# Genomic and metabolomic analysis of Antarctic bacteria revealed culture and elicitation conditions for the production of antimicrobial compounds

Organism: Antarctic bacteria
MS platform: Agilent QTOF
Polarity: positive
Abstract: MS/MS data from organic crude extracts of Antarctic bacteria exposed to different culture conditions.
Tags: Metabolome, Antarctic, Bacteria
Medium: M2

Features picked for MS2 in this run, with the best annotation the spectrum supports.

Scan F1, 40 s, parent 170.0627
50.0159[8] | 51.0243[53] = C4H3+ | 53.0038[20] | 53.0393[22] = C4H5+ | 54.0353[12] = C3H4N+ | 55.9332[11] |
56.0500[22] = C3H6N+ | 57.9900[14] | 58.9976[39] | 60.9900[36] | 63.0239[24] = C5H3+ | 65.0379[25] = C5H5+ |
66.0374[15] | 70.9950[100] = C3H3S+ (C5H9NO lost) | 72.9926[12] | 77.0389[31] = C6H5+ (C2H7NOS lost) | 78.0371[9] = C2H8NS+ (C6H4O lost) | 80.0502[6] = C5H6N+ (C3H6OS lost) |
90.0451[6] | 97.0155[18] | 115.0542[21] | 116.0650[4] | 121.0888[12] | 138.0360[31] = C7H8NS+ (CH4O lost)
Composition C8H12NOS+; not identified further. (p = 0.94)

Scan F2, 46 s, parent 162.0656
51.0105[7] | 51.0226[11] = C4H3+ | 51.9437[10] | 52.0186[100] = C3H2N+ | 53.0232[7] | 53.0383[12] = C4H5+ |
54.0197[12] | 55.0306[5] | 64.0177[44] = C4H2N+ (C4H6N2O lost) | 65.0231[9] | 66.0206[38] | 67.0255[8] |
67.0398[14] | 69.0447[4] | 76.0161[14] | 77.0109[2] | 77.0382[3] | 78.0338[13] = C5H4N+ (C3H4N2O lost) |
80.0509[8] | 81.0440[8] = C4H5N2+ (C4H3NO lost) | 91.0264[10] | 103.0278[14] | 118.0390[8] = C6H4N3+ (C2H4O lost) | 120.0572[11]
Ion formula probably C8H8N3O+. (p = 0.65).
Possible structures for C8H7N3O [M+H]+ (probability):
0.20 1-([1,2,4]triazolo[1,5-a]pyridin-2-yl)ethanone, CC(=O)c1nc2ccccn2n1
0.10 4-Acetylimidazo[4,5-c]pyridine, CC(=O)c1nccc2nc[nH]c12
0.05 1-pyrazolo[1,5-b]pyridazin-2-ylethanone, CC(=O)c1cc2cccnn2n1
0.65 none of these

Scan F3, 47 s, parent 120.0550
50.0160[36] | 51.0086[38] | 51.0229[20] = C4H3+ (C2H3N3 lost) | 52.0167[100] = C3H2N+ (C3H4N2 lost) | 62.0137[28] | 63.0201[25] |
66.0180[14] | 76.0101[8]
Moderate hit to Benzotriazole, c1ccc2n[nH]nc2c1; C6H5N3 as [M+H]+. The formula is firmer than the structure.

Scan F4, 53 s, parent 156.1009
50.0131[29] | 51.0227[100] = C4H3+ | 52.0172[24] = C3H2N+ | 52.0299[20] | 53.0358[42] | 56.0490[59] = C3H6N+ |
56.9608[10] | 58.0268[9] | 63.0215[40] = C5H3+ (C3H11NO2 lost) | 64.0281[22] | 68.0456[14] | 70.0635[14] = C4H8N+ (C4H6O2 lost) |
75.0215[8] | 77.0369[34] = C6H5+ (C2H9NO2 lost) | 80.0503[8] = C5H6N+ (C3H8O2 lost) | 94.9004[3] | 98.0571[26] | 102.0492[14] |
111.8887[13]
Composition C8H14NO2+; not identified further. (p = 0.90)

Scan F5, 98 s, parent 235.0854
51.0212[13] = C4H3+ | 63.0204[17] | 67.0171[20] = C4H3O+ | 77.0370[18] = C6H5+ | 89.0378[14] = C7H5+ | 91.0533[39] = C7H7+ |
99.0235[9] | 101.0391[7] = C8H5+ | 113.0373[54] = C9H5+ | 114.0330[13] | 114.0459[8] | 115.0517[45] |
116.0476[7] = C8H6N+ | 117.0546[10] | 128.0464[15] | 129.0545[7] | 139.0396[15] | 140.0474[100] = C10H6N+ (C5H5NO lost) |
141.0567[11] | 151.0497[41] | 152.0587[9] | 165.0399[7] | 166.0509[14] | 166.0654[11] = C12H8N+ (C3H3NO lost) |
168.0627[10] | 178.0636[15] = C13H8N+ (C2H3NO lost) | 203.0567[14] | 205.0736[33] = C14H9N2+ (CH2O lost)
Likely formula C15H10N2O ([M+H]+, ion C15H11N2O+). (p = 0.90).
Possible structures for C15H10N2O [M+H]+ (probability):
0.17 Cc1cc(=O)c2nccc3c4ccccc4n1c23
0.83 none of these

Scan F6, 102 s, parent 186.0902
51.0229[84] = C4H3+ | 52.0159[9] | 52.0291[5] | 53.0381[25] = C4H5+ | 54.0316[9] | 63.0215[23] = C5H3+ |
64.0257[9] | 65.0392[31] = C5H5+ | 75.0093[4] | 75.0217[11] | 76.0306[4] | 77.0375[100] = C6H5+ |
78.0420[18] | 79.0519[11] | 80.0502[5] = C5H6N+ | 88.0283[8] | 89.0370[56] = C7H5+ (C5H7NO lost) | 90.0297[6] |
90.0427[4] | 102.0451[6] | 103.0549[10] = C8H7+ (C4H5NO lost) | 115.0533[23] = C9H7+ (C3H5NO lost) | 116.0572[5] | 117.0564[5] |
130.0625[8] | 141.0583[4] | 143.0706[9] | 166.0707[5]
Composition C12H12NO+; not identified further. (p = 1.00)

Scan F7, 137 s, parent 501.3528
55.0178[2] | 55.0548[15] = C4H7+ | 56.0493[26] = C3H6N+ | 57.0527[4] | 57.0693[5] = C4H9+ | 69.0677[8] |
70.0656[2] | 77.0409[3] | 79.0532[4] | 83.0834[7] | 84.0441[100] = C4H6NO+ | 85.0484[9] |
86.0956[26] = C5H12N+ | 91.0503[3] | 97.1001[3] | 102.0538[13] = C4H8NO2+ | 105.0662[3] | 109.0993[4] = C8H13+ |
114.0952[2] | 132.1054[2] | 148.0591[3] | 157.0697[2] | 176.0681[2] | 256.0986[2]
Composition C26H49N2O7+; not identified further. (p = 0.94)

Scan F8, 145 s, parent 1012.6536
72.0816[24] = C4H10N+ | 84.0452[11] = C4H6NO+ | 86.0956[100] = C5H12N+ | 87.0994[6] | 102.0546[33] = C4H8NO2+ | 141.1016[3] |
181.1542[6] | 183.1110[3] | 185.1646[7] = C10H21N2O+ | 199.1811[11] = C11H23N2O+ | 201.1229[11] = C9H17N2O3+ | 213.1554[4] |
226.2102[5] | 227.1723[11] | 228.1719[4] | 229.1124[5] = C5H17N4O6+ | 245.1873[3] | 295.2272[4] |
300.2119[6] = C12H26N7O2+ | 314.2319[5] | 328.2082[27] | 329.2042[5] | 342.2227[11] | 356.2352[4] |
357.2438[4] | 441.2779[6] | 442.2846[4] | 518.3469[4]
Composition C50H90N7O14+; not identified further. (p = 0.91)

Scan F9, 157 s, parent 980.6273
72.0801[38] = C4H10N+ | 84.0440[24] = C4H6NO+ | 86.0966[100] = C5H12N+ | 87.0995[3] | 102.0534[19] | 130.0492[6] = C5H8NO3+ |
140.1394[3] | 170.1162[4] | 171.1437[6] | 183.1083[3] | 185.1263[3] | 185.1642[8] = C10H21N2O+ |
199.1784[19] | 200.1838[3] | 201.1218[10] = C9H17N2O3+ | 212.1978[4] | 213.1572[4] | 215.1024[3] |
227.1740[7] = C12H23N2O2+ | 229.1149[5] = C5H17N4O6+ | 269.1796[4] | 270.1842[3] | 286.2020[3] | 296.1887[4] = C17H22N5+ |
296.2138[5] = C19H26N3+ | 310.1943[4] | 324.2122[4] | 328.1960[3]
Composition C49H86N7O13+; not identified further. (p = 0.98)

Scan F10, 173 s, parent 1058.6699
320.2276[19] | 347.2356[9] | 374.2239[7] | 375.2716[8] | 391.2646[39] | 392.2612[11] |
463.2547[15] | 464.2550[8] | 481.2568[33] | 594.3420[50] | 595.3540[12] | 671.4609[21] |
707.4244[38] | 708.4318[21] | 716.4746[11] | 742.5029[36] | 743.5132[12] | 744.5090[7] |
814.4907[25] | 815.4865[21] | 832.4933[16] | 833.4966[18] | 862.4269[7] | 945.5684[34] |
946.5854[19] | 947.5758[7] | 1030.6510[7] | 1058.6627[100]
Likely formula C53H93N7O13 ([M+Na]+, ion C53H93N7NaO13+). Likely class: Peptidomimetics. (p = 0.92)

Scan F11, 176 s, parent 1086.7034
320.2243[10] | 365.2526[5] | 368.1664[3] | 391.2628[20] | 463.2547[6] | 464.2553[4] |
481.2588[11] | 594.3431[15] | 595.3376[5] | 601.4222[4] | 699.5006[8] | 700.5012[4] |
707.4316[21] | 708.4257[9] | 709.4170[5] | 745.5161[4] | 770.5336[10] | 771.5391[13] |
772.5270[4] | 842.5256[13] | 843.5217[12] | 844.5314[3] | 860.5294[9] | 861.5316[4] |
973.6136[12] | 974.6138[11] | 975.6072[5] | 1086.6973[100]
Likely formula C55H97N7O13 ([M+Na]+, ion C55H97N7NaO13+). This ion alone may not settle the call. (p = 0.92)

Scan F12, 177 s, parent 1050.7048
72.0801[12] = C4H10N+ | 84.0442[10] = C4H6NO+ | 86.0962[100] = C5H12N+ | 87.0997[3] | 102.0538[9] = C4H8NO2+ | 130.0468[3] |
154.1573[2] | 183.1112[4] | 185.1627[6] | 199.1807[18] = C11H23N2O+ | 200.1798[2] | 201.1248[14] |
213.1572[2] | 215.0996[4] | 227.1722[12] | 229.1143[5] = C5H17N4O6+ | 243.1319[2] | 245.1846[2] |
267.2393[3] | 269.1794[3] | 283.2023[3] | 285.1432[3] | 328.1845[4] | 342.2019[3] |
366.2597[4] | 384.2707[6]
Composition C54H96N7O13+; not identified further. (p = 1.00)

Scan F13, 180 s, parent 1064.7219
72.0803[12] = C4H10N+ | 84.0442[8] = C4H6NO+ | 86.0960[100] = C5H12N+ | 87.0990[5] | 102.0538[11] = C4H8NO2+ | 130.0476[6] |
132.0982[7] | 166.0845[3] | 170.1165[6] = C9H16NO2+ | 185.1659[3] | 199.1785[16] | 200.1827[3] |
201.1221[15] = C9H17N2O3+ | 213.1554[2] | 215.1040[4] | 227.1759[11] = C12H23N2O2+ | 228.1752[3] | 229.1148[6] = C5H17N4O6+ |
268.2534[3] | 283.2050[2] | 285.1393[4] | 296.1887[4] = C17H22N5+ | 328.1801[11] | 342.1953[3] |
370.2897[4] = C17H36N7O2+ | 380.2767[8] | 398.2862[6] | 511.3582[2]
Composition C55H98N7O13+; not identified further. Likely class: Peptidomimetics. (p = 1.00)
